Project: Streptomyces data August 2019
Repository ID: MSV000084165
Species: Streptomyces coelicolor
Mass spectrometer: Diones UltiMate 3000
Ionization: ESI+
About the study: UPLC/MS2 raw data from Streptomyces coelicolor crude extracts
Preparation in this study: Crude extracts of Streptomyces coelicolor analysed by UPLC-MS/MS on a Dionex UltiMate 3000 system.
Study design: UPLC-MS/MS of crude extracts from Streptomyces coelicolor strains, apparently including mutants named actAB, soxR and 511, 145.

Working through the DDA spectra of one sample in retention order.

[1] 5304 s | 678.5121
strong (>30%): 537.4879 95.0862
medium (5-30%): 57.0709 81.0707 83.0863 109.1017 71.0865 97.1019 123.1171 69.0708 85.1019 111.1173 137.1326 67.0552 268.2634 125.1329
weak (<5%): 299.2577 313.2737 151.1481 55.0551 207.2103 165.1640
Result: phosphatidylethanolamine; PE 31:0; C36H72NO8P; [M+H]+. Only the total of carbons and double bonds is known.
Peak formulas, by exact mass: 57.0709: C4H9+ | 67.0552: C5H7+ | 69.0708: C5H9+ | 71.0865: C5H11+ | 81.0707: C6H9+ | 83.0863: C6H11+ | 85.1019: C6H13+ | 95.0862: C7H11+ | 97.1019: C7H13+ | 109.1017: C8H13+ | 111.1173: C8H15+ | 123.1171: C9H15+ | 125.1329: C9H17+ | 137.1326: C10H17+ | 151.1481: C11H19+

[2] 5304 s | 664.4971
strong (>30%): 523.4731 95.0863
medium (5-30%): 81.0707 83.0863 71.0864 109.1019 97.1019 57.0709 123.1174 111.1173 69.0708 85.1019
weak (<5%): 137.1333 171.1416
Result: Lipid: PE 30:0 (C35H70NO8P, [M+H]+). Sum composition; the individual chains are not resolved.
Peak formulas, by exact mass: 57.0709: C4H9+ | 69.0708: C5H9+ | 71.0864: C5H11+ | 81.0707: C6H9+ | 83.0863: C6H11+ | 85.1019: C6H13+ | 95.0863: C7H11+ | 97.1019: C7H13+ | 109.1019: C8H13+ | 111.1173: C8H15+ | 123.1174: C9H15+ | 137.1333: C10H17+

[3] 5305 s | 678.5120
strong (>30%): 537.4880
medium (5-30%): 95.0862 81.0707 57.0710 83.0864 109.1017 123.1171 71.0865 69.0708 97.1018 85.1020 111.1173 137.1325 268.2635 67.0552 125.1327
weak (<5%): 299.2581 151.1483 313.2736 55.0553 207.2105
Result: [M+H]+ of PE 31:0, C36H72NO8P (rule-based lipid annotation). Sum composition; the individual chains are not resolved.
Peak formulas, by exact mass: 57.0710: C4H9+ | 67.0552: C5H7+ | 69.0708: C5H9+ | 71.0865: C5H11+ | 81.0707: C6H9+ | 83.0864: C6H11+ | 85.1020: C6H13+ | 95.0862: C7H11+ | 97.1018: C7H13+ | 109.1017: C8H13+ | 111.1173: C8H15+ | 123.1171: C9H15+ | 125.1327: C9H17+ | 137.1325: C10H17+ | 151.1483: C11H19+

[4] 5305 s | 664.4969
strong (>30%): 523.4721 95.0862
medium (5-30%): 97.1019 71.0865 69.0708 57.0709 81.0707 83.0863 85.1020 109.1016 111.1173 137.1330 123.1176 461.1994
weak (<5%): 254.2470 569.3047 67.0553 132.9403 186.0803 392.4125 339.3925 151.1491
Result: phosphatidylethanolamine; PE 30:0; C35H70NO8P; [M+H]+. Only the total of carbons and double bonds is known.
Peak formulas, by exact mass: 57.0709: C4H9+ | 67.0553: C5H7+ | 69.0708: C5H9+ | 71.0865: C5H11+ | 81.0707: C6H9+ | 83.0863: C6H11+ | 85.1020: C6H13+ | 95.0862: C7H11+ | 97.1019: C7H13+ | 109.1016: C8H13+ | 111.1173: C8H15+ | 123.1176: C9H15+ | 137.1330: C10H17+ | 151.1491: C11H19+

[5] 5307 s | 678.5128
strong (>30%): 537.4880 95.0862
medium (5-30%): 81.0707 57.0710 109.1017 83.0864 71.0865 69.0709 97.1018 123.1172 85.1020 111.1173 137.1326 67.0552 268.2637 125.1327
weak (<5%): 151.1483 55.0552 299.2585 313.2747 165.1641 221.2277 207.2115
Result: phosphatidylethanolamine; PE 31:0; C36H72NO8P; [M+H]+. Only the total of carbons and double bonds is known.
Peak formulas, by exact mass: 57.0710: C4H9+ | 67.0552: C5H7+ | 69.0709: C5H9+ | 71.0865: C5H11+ | 81.0707: C6H9+ | 83.0864: C6H11+ | 85.1020: C6H13+ | 95.0862: C7H11+ | 97.1018: C7H13+ | 109.1017: C8H13+ | 111.1173: C8H15+ | 123.1172: C9H15+ | 125.1327: C9H17+ | 137.1326: C10H17+ | 151.1483: C11H19+

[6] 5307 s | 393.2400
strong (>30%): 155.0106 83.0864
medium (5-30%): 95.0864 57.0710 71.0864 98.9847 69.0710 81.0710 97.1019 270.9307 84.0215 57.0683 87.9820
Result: Composition C19H38O6P+; not identified further. Class: Glycerophospholipids.
Candidates for C19H37O6P [M+H]+, with the chance of each: CPA(16:0/0:0), CCCCCCCCCCCCCCCC(=O)OCC1COP(=O)(O)O1: 0.30 | not listed: 0.70
Peak formulas, by exact mass: 57.0710: C4H9+ | 69.0710: C5H9+ | 71.0864: C5H11+ | 81.0710: C6H9+ | 83.0864: C6H11+ | 95.0864: C7H11+ | 97.1019: C7H13+ | 98.9847: H4O4P+ | 155.0106: C3H8O5P+

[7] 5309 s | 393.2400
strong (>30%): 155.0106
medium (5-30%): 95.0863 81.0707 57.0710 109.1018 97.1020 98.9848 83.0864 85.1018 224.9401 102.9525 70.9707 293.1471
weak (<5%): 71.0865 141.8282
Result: Composition C19H38O6P+; not identified further.
Candidates for C19H37O6P [M+H]+, with the chance of each: CPA(16:0/0:0), CCCCCCCCCCCCCCCC(=O)OCC1COP(=O)(O)O1: 0.30 | not listed: 0.70
Peak formulas, by exact mass: 57.0710: C4H9+ | 71.0865: C5H11+ | 81.0707: C6H9+ | 83.0864: C6H11+ | 85.1018: C6H13+ | 95.0863: C7H11+ | 97.1020: C7H13+ | 98.9848: H4O4P+ | 109.1018: C8H13+ | 155.0106: C3H8O5P+

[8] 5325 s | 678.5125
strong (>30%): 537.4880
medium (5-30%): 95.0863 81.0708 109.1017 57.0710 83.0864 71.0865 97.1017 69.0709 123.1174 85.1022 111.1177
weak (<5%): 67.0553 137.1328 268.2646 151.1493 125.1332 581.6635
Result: PE 31:0, C36H72NO8P, [M+H]+; phosphatidylethanolamine by its class-specific fragments.
Peak formulas, by exact mass: 57.0710: C4H9+ | 69.0709: C5H9+ | 71.0865: C5H11+ | 81.0708: C6H9+ | 83.0864: C6H11+ | 85.1022: C6H13+ | 95.0863: C7H11+ | 97.1017: C7H13+ | 109.1017: C8H13+ | 111.1177: C8H15+ | 123.1174: C9H15+

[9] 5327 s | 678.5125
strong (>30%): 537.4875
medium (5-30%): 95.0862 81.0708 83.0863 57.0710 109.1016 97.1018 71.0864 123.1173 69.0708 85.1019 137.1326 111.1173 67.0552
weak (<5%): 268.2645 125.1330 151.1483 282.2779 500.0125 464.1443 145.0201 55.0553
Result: Fragments are those of a phosphatidylethanolamine. Mass fits PE 31:0, C36H72NO8P, as [M+H]+. Only the total of carbons and double bonds is known.
Peak formulas, by exact mass: 57.0710: C4H9+ | 67.0552: C5H7+ | 69.0708: C5H9+ | 71.0864: C5H11+ | 81.0708: C6H9+ | 83.0863: C6H11+ | 85.1019: C6H13+ | 95.0862: C7H11+ | 97.1018: C7H13+ | 109.1016: C8H13+ | 111.1173: C8H15+ | 123.1173: C9H15+ | 137.1326: C10H17+

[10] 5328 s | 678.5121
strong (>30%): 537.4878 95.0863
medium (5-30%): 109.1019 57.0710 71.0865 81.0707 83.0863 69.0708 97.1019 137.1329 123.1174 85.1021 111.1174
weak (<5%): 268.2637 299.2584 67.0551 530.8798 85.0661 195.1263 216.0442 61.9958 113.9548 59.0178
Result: PE 31:0, C36H72NO8P, [M+H]+; phosphatidylethanolamine by its class-specific fragments.
Peak formulas, by exact mass: 57.0710: C4H9+ | 69.0708: C5H9+ | 71.0865: C5H11+ | 81.0707: C6H9+ | 83.0863: C6H11+ | 85.1021: C6H13+ | 95.0863: C7H11+ | 97.1019: C7H13+ | 109.1019: C8H13+ | 111.1174: C8H15+ | 123.1174: C9H15+ | 137.1329: C10H17+

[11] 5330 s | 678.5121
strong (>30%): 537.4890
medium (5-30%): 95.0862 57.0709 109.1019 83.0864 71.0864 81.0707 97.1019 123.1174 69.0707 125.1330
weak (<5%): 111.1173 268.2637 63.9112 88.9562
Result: Fragments are those of a phosphatidylethanolamine. Mass fits PE 31:0, C36H72NO8P, as [M+H]+.
Peak formulas, by exact mass: 57.0709: C4H9+ | 69.0707: C5H9+ | 71.0864: C5H11+ | 81.0707: C6H9+ | 83.0864: C6H11+ | 95.0862: C7H11+ | 97.1019: C7H13+ | 109.1019: C8H13+ | 111.1173: C8H15+ | 123.1174: C9H15+ | 125.1330: C9H17+

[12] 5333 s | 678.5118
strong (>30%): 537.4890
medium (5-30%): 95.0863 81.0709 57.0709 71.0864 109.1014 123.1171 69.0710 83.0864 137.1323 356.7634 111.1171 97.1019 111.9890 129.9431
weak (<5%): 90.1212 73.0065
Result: PE 31:0, C36H72NO8P, [M+H]+; phosphatidylethanolamine by its class-specific fragments. Sum composition; the individual chains are not resolved.
Peak formulas, by exact mass: 57.0709: C4H9+ | 69.0710: C5H9+ | 71.0864: C5H11+ | 81.0709: C6H9+ | 83.0864: C6H11+ | 95.0863: C7H11+ | 97.1019: C7H13+ | 109.1014: C8H13+ | 111.1171: C8H15+ | 123.1171: C9H15+ | 137.1323: C10H17+
